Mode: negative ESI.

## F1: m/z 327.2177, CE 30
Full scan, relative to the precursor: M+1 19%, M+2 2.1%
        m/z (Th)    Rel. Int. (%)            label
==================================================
         57.0344                1         C3H5O-
         68.1023                2
        125.0970                3        C8H13O-
        139.1128                5        C9H15O-
        183.1023                2      C10H15O3-
        247.2065                7 C17H27O- (CH4O4 lost)
        265.2171               21 C17H29O2- (CH2O3 lost)
        266.2207                1
        283.2282                1 C17H31O3- (CO2 lost)
        291.1966                2 C18H27O3- (2 H2O lost)
        309.2071               23 C18H29O4- (H2O lost)
        310.2111                1
        312.0275                1
        327.2177              100 C18H31O5- precursor
Identity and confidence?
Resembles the [M-H]- spectrum of 4-Oxododecanedioic acid (O=C(O)CCCCCCCC(=O)CCC(=O)O, m/z 243.1238); the precursor differs by +C6H12. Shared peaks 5, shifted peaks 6. Formula C18H32O5, [M-H]-. The link is tentative. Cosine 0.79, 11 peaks. RT = 12.4 min

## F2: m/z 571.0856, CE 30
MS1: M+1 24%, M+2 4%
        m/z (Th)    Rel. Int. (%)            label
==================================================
         61.9882                7
        121.0296               28        C7H5O2-
        187.0012               10
        205.0118                7      C8H6NaO5-
        265.0484                5    C14H10NaO4-
        295.0616                8      C17H11O5-
        313.0725                7      C17H13O6-
        339.0499                6      C18H11O7-
        353.0653               16
        379.0444                6    C18H12NaO8-
        457.0901               38    C24H18NaO8-
        483.0692               15 C25H16NaO9- (C3H4O3 lost)
        545.1082               22
        571.0856              100 C28H20NaO12- precursor
Best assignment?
Ion formula C28H20NaO12-; adduct and structure open. Another ion of the same compound would help confirm this. Confidence 0.92. RT = 12.4 min

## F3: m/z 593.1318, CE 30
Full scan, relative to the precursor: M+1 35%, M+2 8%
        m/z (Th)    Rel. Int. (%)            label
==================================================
        121.0294              100        C7H5O2-
        122.0327                3
        165.0192                6        C8H5O4-
        209.0455               48       C10H9O5-
        210.0488                2
        313.0718                3
        417.0980                3
        549.1041                3
        593.1299               35 C30H25O13- precursor
Annotation?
Ion C30H25O13-, likely [M-H]- of C30H26O13; structure open. Confidence 0.93. RT = 12.4 min.
Candidates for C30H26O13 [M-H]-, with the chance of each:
- 0.29 O=C(O)c1ccc(C(=O)OCCOC(=O)c2ccc(C(=O)OCCOC(=O)c3ccc(C(=O)OCCO)cc3)cc2)cc1
- 0.71 other

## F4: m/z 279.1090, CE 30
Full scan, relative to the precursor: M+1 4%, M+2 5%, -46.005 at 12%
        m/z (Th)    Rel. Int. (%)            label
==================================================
         96.9600               27
        163.9540               15
        217.0724               25 C9H13O6- (C2H6O2 lost)
        233.1030              100 C10H17O6- (CH2O2 lost)
        238.9977               22
Which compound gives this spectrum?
Ion formula C11H19O8-; adduct and structure open. Confidence 0.95. RT = 12.5 min

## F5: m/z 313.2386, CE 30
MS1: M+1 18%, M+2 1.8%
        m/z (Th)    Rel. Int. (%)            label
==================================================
        127.1122                1        C8H15O-
        139.1127                1        C9H15O-
        155.1076                1       C9H15O2-
        171.1022                3       C9H15O3-
        267.2318                1
        277.2144                1
        295.2281                4 C18H31O3- (H2O lost)
        295.2595                1
        298.0453                1
        310.1325                1
        311.2232                1
        313.2382              100 C18H33O4- precursor
Annotation?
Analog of 9,10-Dihydroxystearic acid (CCCCCCCCC(O)C(O)CCCCCCCC(=O)O); mass difference -2.0157, -H2. (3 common, 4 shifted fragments) Likely C18H34O4, observed as [M-H]-. Treat the relationship as a lead only. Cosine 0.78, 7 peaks. RT = 12.5 min

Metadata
Mass spectrometer: Thermo Scientific Q Exactive Plus
MassIVE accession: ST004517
